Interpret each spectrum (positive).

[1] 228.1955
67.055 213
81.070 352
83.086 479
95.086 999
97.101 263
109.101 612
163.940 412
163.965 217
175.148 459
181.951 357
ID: The ion is C13H26NO2+. Observed at 282 s.
Assigned peaks: 67.055 = C5H7+; 81.070 = C6H9+; 83.086 = C6H11+; 95.086 = C7H11+; 97.101 = C7H13+; 109.101 = C8H13+; 175.148 = C13H19+ (loss of 2 H2O + NH3)

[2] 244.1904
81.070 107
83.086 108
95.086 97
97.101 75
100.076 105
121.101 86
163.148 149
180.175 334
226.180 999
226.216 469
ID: C13H26NO3+; most likely C13H25NO3 as [M+H]+. No structure assigned. Observed at 261 s.
Assigned peaks: 81.070 = C6H9+; 83.086 = C6H11+; 95.086 = C7H11+; 97.101 = C7H13+; 100.076 = C5H10NO+; 121.101 = C9H13+; 163.148 = C12H19+ (loss of CH7NO3); 180.175 = C12H22N+ (loss of CH2O2 + H2O); 226.180 = C13H24NO2+ (loss of H2O)
Possible structures for C13H25NO3 [M+H]+ (probability): 13-amino-13-oxotridecanoic acid, NC(=O)CCCCCCCCCCCC(=O)O (in silico): 0.21; other: 0.79

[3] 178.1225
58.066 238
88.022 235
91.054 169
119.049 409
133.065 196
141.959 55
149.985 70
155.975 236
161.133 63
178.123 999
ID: The ion is C11H16NO+. Observed at 247 s.
Assigned peaks: 58.066 = C3H8N+; 91.054 = C7H7+ (loss of C4H9NO); 119.049 = C8H7O+ (loss of C3H9N); 133.065 = C9H9O+ (loss of C2H7N); 178.123 = C11H16NO+ precursor
Possible structures for C11H16NO [M]+ (probability): trimethyl(phenacyl)azanium, C[N+](C)(C)CC(=O)c1ccccc1: 0.23; (3-formylphenyl)methyl-trimethylazanium, C[N+](C)(C)Cc1cccc(C=O)c1: 0.18; (2-formylphenyl)methyl-trimethylazanium, C[N+](C)(C)Cc1ccccc1C=O: 0.17; (4-formylphenyl)methyl-trimethylazanium, C[N+](C)(C)Cc1ccc(C=O)cc1: 0.04; other: 0.38

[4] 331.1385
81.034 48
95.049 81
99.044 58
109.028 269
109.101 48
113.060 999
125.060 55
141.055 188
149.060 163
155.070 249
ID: Best ion formula, uncertain: C15H23O8+. Another ion of the same compound would help confirm this. Observed at 287 s.
Assigned peaks: 81.034 = C5H5O+; 95.049 = C6H7O+; 99.044 = C5H7O2+; 109.028 = C6H5O2+; 109.101 = C8H13+; 113.060 = C6H9O2+; 125.060 = C7H9O2+; 141.055 = C7H9O3+; 149.060 = C9H9O2+; 155.070 = C8H11O3+

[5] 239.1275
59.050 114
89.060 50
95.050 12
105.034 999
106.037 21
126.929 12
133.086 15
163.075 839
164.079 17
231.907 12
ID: C13H19O4+; most likely C13H18O4 as [M+H]+. No structure assigned. Observed at 252 s.
Assigned peaks: 59.050 = C3H7O+; 89.060 = C4H9O2+; 105.034 = C7H5O+; 163.075 = C10H11O2+ (loss of C3H8O2)
Possible structures for C13H18O4 [M+H]+ (probability): 2-[2-(2-methoxyethoxy)ethoxy]-1-phenylethanone, COCCOCCOCC(=O)c1ccccc1: 0.14; 1-(2-hydroxypropoxy)propan-2-yl benzoate, CC(O)COCC(C)OC(=O)c1ccccc1: 0.09; other: 0.77

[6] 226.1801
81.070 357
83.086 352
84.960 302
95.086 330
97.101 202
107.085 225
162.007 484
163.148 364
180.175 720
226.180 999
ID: The ion is C13H24NO2+. Observed at 260 s.
Assigned peaks: 81.070 = C6H9+; 83.086 = C6H11+; 95.086 = C7H11+; 97.101 = C7H13+; 107.085 = C8H11+; 163.148 = C12H19+ (loss of CH5NO2); 180.175 = C12H22N+ (loss of CH2O2); 226.180 = C13H24NO2+ precursor

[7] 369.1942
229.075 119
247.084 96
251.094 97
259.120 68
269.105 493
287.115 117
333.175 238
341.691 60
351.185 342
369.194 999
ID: Unknown. Observed at 264 s.

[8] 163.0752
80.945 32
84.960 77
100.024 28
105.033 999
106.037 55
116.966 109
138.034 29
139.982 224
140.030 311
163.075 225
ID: The ion is C10H11O2+. Possibly formed in the source. Observed at 251 s.
Assigned peaks: 105.033 = C7H5O+ (loss of C3H6O); 163.075 = C10H11O2+ precursor

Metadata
Organism or sample type: Homo sapiens
Acquired on: Q Exactive
Study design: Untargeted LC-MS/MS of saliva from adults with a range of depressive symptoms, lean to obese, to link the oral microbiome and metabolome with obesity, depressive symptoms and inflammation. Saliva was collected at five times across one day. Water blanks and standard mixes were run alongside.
Extract: 80% methanol
Time: 12:00 h
Material: saliva
Title: SEED - Saliva Dataset
